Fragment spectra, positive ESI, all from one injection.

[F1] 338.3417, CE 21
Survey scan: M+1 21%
- 57.0699;1 "C4H9+"
- 81.0699;2 "C6H9+"
- 83.0856;2 "C6H11+"
- 95.0857;2 "C7H11+"
- 97.1011;2 "C7H13+"
- 111.1168;2 "C8H15+"
- 128.1068;1 "C7H14NO+"
- 135.1167;1 "C10H15+"
- 149.1325;1 "C11H17+"
- 203.0857;1
- 256.2633;3 "C16H34NO+"
- 303.3046;4 "C22H39+"
- 321.3152;7 "C22H41O+"
- 338.3416;100 "precursor"
Ion formula C22H44NO+; adduct and structure open. Class: Fatty Acyls. Retention time: 5.4 min.

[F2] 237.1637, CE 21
- 107.0856;3 "C8H11+"
- 131.0854;36 "C10H11+"
- 132.0892;2
- 135.1165;2 "C10H15+"
- 219.2103;5
- 222.1403;4
- 237.1636;100 "precursor"
Ion formula C18H21+; adduct and structure open. Retention time: 5.0 min.
Structure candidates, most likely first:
1,1-bis(3,5-dimethylphenyl)ethanol, Cc1cc(C)cc(C(C)(O)c2cc(C)cc(C)c2)c1 as [M+H-H2O]+: 0.08
4-[1-(3,4-dimethylphenyl)ethenyl]-1,2-dimethylbenzene, C=C(c1ccc(C)c(C)c1)c1ccc(C)c(C)c1 as [M+H]+: 0.05
1-[1-(3,5-dimethylphenyl)ethenyl]-3,5-dimethylbenzene, C=C(c1cc(C)cc(C)c1)c1cc(C)cc(C)c1 as [M+H]+: 0.04
1,1-bis(2,5-dimethylphenyl)ethanol, Cc1ccc(C)c(C(C)(O)c2cc(C)ccc2C)c1 as [M+H-H2O]+: 0.03
none of these: 0.80

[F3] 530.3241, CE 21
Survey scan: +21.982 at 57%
- 88.0617;13
- 130.0407;12
- 142.1584;13 "C9H20N+"
- 337.3866;12
- 346.3643;12
- 365.7951;13
- 369.2994;30 "C22H41O4+"
- 389.3038;100 "C25H41O3+"
- 530.3195;71 "precursor"
LPE 22:4, C27H48NO7P, [M+H]+; lysophosphatidylethanolamine by its class-specific fragments. Retention time: 5.0 min.

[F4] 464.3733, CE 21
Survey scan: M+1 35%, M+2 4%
- 57.0699;3
- 74.0964;100 "C4H12N+"
- 391.2846;3
- 464.3740;10 "precursor"
Ion formula probably C28H50NO4+. Retention time: 5.2 min.

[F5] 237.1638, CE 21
- 73.9821;1
- 83.9498;1
- 91.9605;1
- 107.0857;3 "C8H11+"
- 115.0087;1
- 124.0896;1
- 131.0855;38 "C10H11+"
- 195.1170;2 "C15H15+"
- 203.0851;6
- 219.2102;2
- 222.1403;3
- 237.1636;100 "precursor"
Ion formula C18H21+; adduct and structure open. Retention time: 5.2 min.
Structure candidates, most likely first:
1,1-bis(3,5-dimethylphenyl)ethanol, Cc1cc(C)cc(C(C)(O)c2cc(C)cc(C)c2)c1 as [M+H-H2O]+: 0.08
4-[1-(3,4-dimethylphenyl)ethenyl]-1,2-dimethylbenzene, C=C(c1ccc(C)c(C)c1)c1ccc(C)c(C)c1 as [M+H]+: 0.05
1-[1-(3,5-dimethylphenyl)ethenyl]-3,5-dimethylbenzene, C=C(c1cc(C)cc(C)c1)c1cc(C)cc(C)c1 as [M+H]+: 0.04
1,1-bis(2,5-dimethylphenyl)ethanol, Cc1ccc(C)c(C(C)(O)c2cc(C)ccc2C)c1 as [M+H-H2O]+: 0.03
none of these: 0.80

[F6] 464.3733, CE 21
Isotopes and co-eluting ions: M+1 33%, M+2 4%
- 57.0699;2
- 74.0964;100 "C4H12N+"
- 149.0232;3
- 292.3008;3
- 310.3110;4
- 391.2849;2
- 446.3010;3
- 464.3733;7 "precursor"
Ion formula probably C28H50NO4+. Retention time: 5.1 min.

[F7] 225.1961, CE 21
- 100.1120;6 "C6H14N+ (piece *NC1CCCCC1)"
- 102.1276;3 "C6H16N+"
- 143.1179;1 "C7H15N2O+ (piece *NC(=O)NC1CCCCC1)"
- 148.9273;1
- 225.1961;100 "precursor"
[M+H]+ of C13H24N2O: Dicyclohexylurea, O=C(NC1CCCCC1)NC1CCCCC1. Class: Organic carbonic acids and derivatives. Retention time: 5.0 min.
Structure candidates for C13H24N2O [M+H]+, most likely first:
Dicyclohexylurea, O=C(NC1CCCCC1)NC1CCCCC1: 0.91
none of these: 0.09

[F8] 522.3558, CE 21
- 58.9395;7
- 102.1278;7 "C6H16N+"
- 104.1071;25 "C5H14NO+"
- 184.0733;59 "C5H15NO4P+"
- 235.7365;7
- 353.8931;8
- 381.3349;14
- 408.0440;7
- 468.9746;7
- 522.3534;100 "precursor"
Ion formula C26H53NO7P+; adduct and structure open. Class: Glycerophospholipids. Retention time: 5.3 min.

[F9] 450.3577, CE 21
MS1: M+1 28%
- 60.0808;100 "C3H10N+"
- 149.0233;5 "C8H5O3+"
- 391.2852;5 "C24H39O4+"
- 450.3598;12 "precursor"
Ion formula C27H48NO4+; adduct and structure open. Retention time: 5.2 min.

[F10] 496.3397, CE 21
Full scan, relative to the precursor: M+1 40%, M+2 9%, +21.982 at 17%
- 86.0963;2 "C5H12N+"
- 89.0596;2
- 104.1069;28 "C5H14NO+"
- 133.0861;2
- 184.0732;36 "C5H15NO4P+"
- 202.0657;2
- 213.0666;1
- 258.1103;1
- 283.1754;5
- 313.2745;1
- 358.9888;1
- 368.2329;1
- 478.3277;9 "C24H49NO6P+"
- 496.3396;100 "precursor"
Lipid: LPC 16:0 (C24H50NO7P, [M+H]+). Retention time: 4.9 min.

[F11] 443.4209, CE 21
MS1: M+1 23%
- 60.0807;100 "C3H10N+"
- 93.8806;22
- 199.0471;23
- 326.3320;25
- 338.3423;54 "C22H44NO+"
- 384.3477;24 "C23H46NO3+"
- 391.6699;22
- 443.4209;37 "precursor"
Ion formula C26H55N2O3+; adduct and structure open. Retention time: 5.1 min.

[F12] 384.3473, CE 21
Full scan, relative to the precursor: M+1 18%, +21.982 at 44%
- 73.0170;10
- 178.0458;12
- 194.1289;12
- 259.9337;14
- 275.3469;12
- 322.0862;14
- 338.3421;100 "C22H44NO+"
- 384.3455;20 "precursor"
Ion formula C23H46NO3+; adduct and structure open. Retention time: 5.4 min.

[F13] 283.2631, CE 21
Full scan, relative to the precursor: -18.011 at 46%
- 71.0856;2 "C5H11+"
- 89.0597;3
- 97.1014;3 "C7H13+"
- 222.8649;2
- 283.2632;100 "precursor"
Ion formula C18H35O2+; adduct and structure open. Retention time: 5.4 min.

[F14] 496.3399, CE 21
- 71.9380;7
- 89.0598;26
- 104.1068;40 "C5H14NO+"
- 133.0860;24
- 184.0735;41 "C5H15NO4P+"
- 202.0781;47
- 205.1925;7
- 207.9115;7
- 273.7981;6
- 283.1747;31
- 362.3531;6
- 478.3275;10
- 479.3939;7
- 496.3387;100 "precursor"
Ion formula C24H51NO7P+; adduct and structure open. Class: Glycerophospholipids. Retention time: 5.3 min.

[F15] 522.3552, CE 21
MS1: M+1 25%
- 104.1069;29 "C5H14NO+"
- 184.0732;69 "C5H15NO4P+"
- 504.3454;7 "C26H51NO6P+"
- 522.3550;100 "precursor"
[M+H]+ of LPC 18:1, C26H52NO7P (rule-based lipid annotation). Retention time: 5.0 min.

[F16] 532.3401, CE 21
- 142.1223;9 "C8H16NO+"
- 289.3146;8
- 314.0820;8
- 391.3208;100 "C25H43O3+"
- 486.4466;7
- 532.3354;47 "precursor"
LPE 22:3, C27H50NO7P, [M+H]+; lysophosphatidylethanolamine by its class-specific fragments. Retention time: 5.2 min.

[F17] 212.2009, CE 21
- 58.0652;2 "C3H8N+"
- 72.0808;3 "C4H10N+"
- 84.0808;1 "C5H10N+"
- 86.0963;3 "C5H12N+"
- 89.9294;1
- 140.1433;21 "C9H18N+"
- 149.0769;1
- 152.1428;4 "C10H18N+"
- 154.1592;4 "C10H20N+"
- 170.1545;2 "C10H20NO+"
- 196.0134;1
- 212.2009;100 "precursor"
Ion formula C13H26NO+; adduct and structure open. Retention time: 5.4 min.

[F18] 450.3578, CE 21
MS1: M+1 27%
- 60.0808;100 "C3H10N+"
- 149.0232;2
- 391.2849;4 "C24H39O4+"
- 450.3577;10 "precursor"
Ion formula C27H48NO4+; adduct and structure open. Retention time: 5.3 min.

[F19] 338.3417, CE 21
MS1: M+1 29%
- 69.0699;2 "C5H9+"
- 81.0698;2 "C6H9+"
- 83.0855;2 "C6H11+"
- 97.1012;2 "C7H13+"
- 109.1012;1 "C8H13+"
- 123.1169;2
- 128.1069;1
- 135.1171;2 "C10H15+"
- 149.1326;1 "C11H17+"
- 198.1857;1
- 256.2635;6 "C16H34NO+"
- 303.3043;4 "C22H39+"
- 321.3155;7 "C22H41O+"
- 338.3417;100 "precursor"
C22H43NO, [M+H]+: FA 22:1 amide or an isomer (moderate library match). Class: fatty acid amide. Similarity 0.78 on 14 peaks. Retention time: 4.9 min.

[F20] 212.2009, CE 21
- 58.0651;1 "C3H8N+"
- 68.8841;1
- 72.0807;3 "C4H10N+"
- 77.1030;1
- 86.0965;3 "C5H12N+"
- 99.9841;2
- 112.1119;3 "C7H14N+"
- 140.1433;21 "C9H18N+"
- 146.1590;1
- 154.1590;5 "C10H20N+"
- 170.1540;2 "C10H20NO+"
- 188.9997;1
- 197.0280;2
- 212.2009;100 "precursor"
Ion formula C13H26NO+; adduct and structure open. Retention time: 5.2 min.

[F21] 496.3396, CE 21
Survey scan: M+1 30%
- 89.0597;7
- 104.1071;25 "C5H14NO+"
- 133.0859;9
- 158.8922;3
- 184.0734;44 "C5H15NO4P+"
- 186.0073;3
- 213.9470;3
- 260.2190;3
- 283.1755;16
- 334.8393;3
- 394.9872;3
- 478.3302;7 "C24H49NO6P+"
- 479.3923;6
- 496.3394;100 "precursor"
Lipid: LPC 16:0 (C24H50NO7P, [M+H]+). Retention time: 5.1 min.

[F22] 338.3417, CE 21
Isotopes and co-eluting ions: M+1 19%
- 57.0698;2 "C4H9+"
- 69.0697;1 "C5H9+"
- 81.0699;1 "C6H9+"
- 83.0855;2 "C6H11+"
- 95.0856;1 "C7H11+"
- 97.1012;2 "C7H13+"
- 111.1167;2 "C8H15+"
- 114.0914;1 "C6H12NO+"
- 135.1168;2 "C10H15+"
- 142.1225;1 "C8H16NO+"
- 256.2635;3 "C16H34NO+"
- 303.3046;5 "C22H39+"
- 321.3156;7 "C22H41O+"
- 338.3416;100 "precursor"
Ion formula C22H44NO+; adduct and structure open. Class: Fatty Acyls. Retention time: 5.1 min.

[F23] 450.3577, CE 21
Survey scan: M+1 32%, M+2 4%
- 60.0808;100 "C3H10N+"
- 149.0234;3
- 391.2847;5 "C24H39O4+"
- 450.3575;14 "precursor"
Ion formula C27H48NO4+; adduct and structure open. Retention time: 5.0 min.

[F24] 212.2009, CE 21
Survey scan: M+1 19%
- 65.0419;2
- 70.0650;1 "C4H8N+"
- 72.0807;5 "C4H10N+"
- 86.0963;2 "C5H12N+"
- 112.1121;3 "C7H14N+"
- 126.1278;2 "C8H16N+"
- 140.1433;22 "C9H18N+"
- 152.1434;4 "C10H18N+"
- 154.1589;4 "C10H20N+"
- 164.0610;1
- 166.1388;2
- 197.1436;1
- 212.2008;100 "precursor"
Ion formula C13H26NO+; adduct and structure open. Retention time: 5.1 min.

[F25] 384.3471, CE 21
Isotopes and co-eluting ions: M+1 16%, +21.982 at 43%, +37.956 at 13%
- 149.9477;9
- 202.0778;62
- 213.0275;11
- 280.0693;9
- 293.0480;10
- 305.3648;10
- 338.3420;100 "C22H44NO+"
Ion formula C23H46NO3+; adduct and structure open. Retention time: 5.3 min.

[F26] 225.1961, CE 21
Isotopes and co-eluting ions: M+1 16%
- 65.9071;1
- 88.1122;1 "C5H14N+"
- 100.1120;5 "C6H14N+ (piece *NC1CCCCC1)"
- 101.0273;1
- 102.1276;3 "C6H16N+"
- 143.1174;1 "C7H15N2O+ (piece *NC(=O)NC1CCCCC1)"
- 181.1860;1
- 215.2234;1
- 225.1961;100 "precursor"
[M+H]+ of C13H24N2O: Dicyclohexylurea, O=C(NC1CCCCC1)NC1CCCCC1. Class: Organic carbonic acids and derivatives. Retention time: 5.3 min.
Structure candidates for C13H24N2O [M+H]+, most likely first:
Dicyclohexylurea, O=C(NC1CCCCC1)NC1CCCCC1: 0.90
none of these: 0.10

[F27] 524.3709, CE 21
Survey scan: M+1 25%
- 68.8945;1
- 73.0702;1
- 74.9827;1
- 86.0966;2 "C5H12N+"
- 104.1069;27 "C5H14NO+"
- 184.0733;37 "C5H15NO4P+"
- 254.2184;1
- 506.3597;8 "C26H53NO6P+"
- 520.2031;2
- 524.3706;100 "precursor"
Lipid: LPC 18:0 (C26H54NO7P, [M+H]+). Retention time: 5.4 min.

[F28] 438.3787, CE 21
- 84.9243;16
- 89.0599;34
- 133.0862;38
- 153.1911;17
- 158.9641;18
- 203.0850;75
- 239.1487;100 "C10H23O6+"
- 272.2188;16
- 304.0038;17
- 421.3516;38 "C23H49O6+"
- 438.3785;43 "precursor"
Likely formula C23H48O6 ([M+NH4]+, ion C23H52NO6+). Class: Organooxygen compounds. Retention time: 5.1 min.
Structure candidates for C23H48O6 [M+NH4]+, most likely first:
2-[2-[2-[2-(2-tridecoxyethoxy)ethoxy]ethoxy]ethoxy]ethanol, CCCCCCCCCCCCCOCCOCCOCCOCCOCCO: 0.21
none of these: 0.79

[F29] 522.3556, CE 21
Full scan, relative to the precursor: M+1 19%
- 66.9360;3
- 69.0746;4
- 86.0963;3
- 88.1121;4 "C5H14N+"
- 104.1070;22 "C5H14NO+"
- 184.0733;86 "C5H15NO4P+"
- 251.9427;3
- 504.3436;9 "C26H51NO6P+"
- 522.3549;100 "precursor"
[M+H]+ of LPC 18:1, C26H52NO7P (rule-based lipid annotation). Retention time: 5.1 min.

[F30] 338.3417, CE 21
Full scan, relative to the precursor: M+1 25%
- 57.0699;2 "C4H9+"
- 69.0699;1 "C5H9+"
- 71.0854;1 "C5H11+"
- 81.0699;2 "C6H9+"
- 83.0855;3 "C6H11+"
- 95.0856;1 "C7H11+"
- 97.1012;2 "C7H13+"
- 111.1168;2 "C8H15+"
- 135.1168;2 "C10H15+"
- 149.1325;2 "C11H17+"
- 256.2636;3 "C16H34NO+"
- 303.3046;5 "C22H39+"
- 321.3150;8 "C22H41O+"
- 338.3416;100 "precursor"
Ion formula C22H44NO+; adduct and structure open. Class: Fatty Acyls. Retention time: 5.2 min.

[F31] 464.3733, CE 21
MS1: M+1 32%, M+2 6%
- 60.0809;2
- 74.0964;100 "C4H12N+"
- 203.0856;7
- 292.3002;9 "C20H38N+"
- 310.3111;8 "C20H40NO+"
- 391.2835;4
- 446.3032;7
- 464.3729;11 "precursor"
Ion formula probably C28H50NO4+. Retention time: 4.9 min.

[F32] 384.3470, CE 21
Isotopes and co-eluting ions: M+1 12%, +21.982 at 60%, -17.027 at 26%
- 49.9998;12
- 66.9622;15
- 112.1298;13
- 321.3163;17
- 338.3416;100 "C22H44NO+"
Ion formula C23H46NO3+; adduct and structure open. Retention time: 5.1 min.

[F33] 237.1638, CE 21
- 83.1032;1
- 107.0854;3 "C8H11+"
- 125.0335;1
- 131.0855;37 "C10H11+"
- 222.1402;3
- 237.1636;100 "precursor"
Ion formula C18H21+; adduct and structure open. Retention time: 5.3 min.

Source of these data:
Organism or sample type: Homo sapiens; human cytomegalovirus
MS platform: Thermo Orbitrap Exploris 240
Material: cultured primary fibroblast cells
Time: 72 hours post infection
Method: positive mode, reversed phase C18
Dose: 100 ug/mL
Strain: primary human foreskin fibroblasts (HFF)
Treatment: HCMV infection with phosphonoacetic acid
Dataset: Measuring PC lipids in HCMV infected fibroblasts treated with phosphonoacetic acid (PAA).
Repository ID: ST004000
